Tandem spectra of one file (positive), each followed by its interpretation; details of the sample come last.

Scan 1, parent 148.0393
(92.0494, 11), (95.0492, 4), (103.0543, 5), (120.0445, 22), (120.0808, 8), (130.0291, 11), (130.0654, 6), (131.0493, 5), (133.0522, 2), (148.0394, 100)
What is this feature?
Fragments: 120.0445 C7H6NO+, 92.0494 C6H6N+. Ion C8H6NO2+, likely [M+H]+ of C8H5NO2; structure open. Retention 24 s.
Possible structures for C8H5NO2 [M+H]+ (probability): Isatin, O=C1C(O)=Nc2ccccc21, p=35%; Phthalimide, O=C1N=C(O)c2ccccc21, p=8%; not listed, p=57%

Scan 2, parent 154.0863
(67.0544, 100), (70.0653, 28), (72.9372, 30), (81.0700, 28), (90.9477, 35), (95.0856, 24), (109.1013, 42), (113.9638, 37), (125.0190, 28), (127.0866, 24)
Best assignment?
Composition C8H12NO2+; not identified further. Retention 109 s.

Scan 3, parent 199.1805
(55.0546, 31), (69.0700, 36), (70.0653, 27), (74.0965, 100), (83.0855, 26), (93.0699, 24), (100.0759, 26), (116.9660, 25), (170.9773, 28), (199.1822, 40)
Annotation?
Peaks explained: 100.0759 C5H10NO+, 83.0855 C6H11+, 74.0965 C4H12N+, 70.0653 C4H8N+, 69.0700 C5H9+, 55.0546 C4H7+. Ion C11H23N2O+, likely [M+H]+ of C11H22N2O; structure open. Retention 126 s.
Possible structures for C11H22N2O [M+H]+ (probability): 3-cyclohexyl-1,1-diethylurea, CCN(CC)C(=O)NC1CCCCC1, p=13%; 3-(cyclopentylmethyl)-1,1-diethylurea, CCN(CC)C(=O)NCC1CCCC1, p=3%; not listed, p=84%

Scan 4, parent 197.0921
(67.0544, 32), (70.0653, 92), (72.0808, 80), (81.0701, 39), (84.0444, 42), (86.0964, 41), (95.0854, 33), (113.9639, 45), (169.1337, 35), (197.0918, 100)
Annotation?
Peaks explained: 84.0444 C4H6NO+, 72.0808 C4H10N+, 70.0653 C4H8N+. Composition C9H13N2O3+; not identified further. Retention 155 s.

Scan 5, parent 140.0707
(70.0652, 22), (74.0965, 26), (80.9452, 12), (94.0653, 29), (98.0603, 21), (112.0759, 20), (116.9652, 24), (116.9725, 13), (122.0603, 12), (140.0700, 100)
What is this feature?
Fragments: 98.0603 C5H8NO+, 94.0653 C6H8N+, 70.0652 C4H8N+. Composition C7H10NO2+; not identified further. Retention 159 s.

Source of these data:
Mass spectrometer: Q Exactive
Sample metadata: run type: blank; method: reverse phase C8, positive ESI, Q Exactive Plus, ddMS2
Title: Mice GIMap Large-Intestine Positive
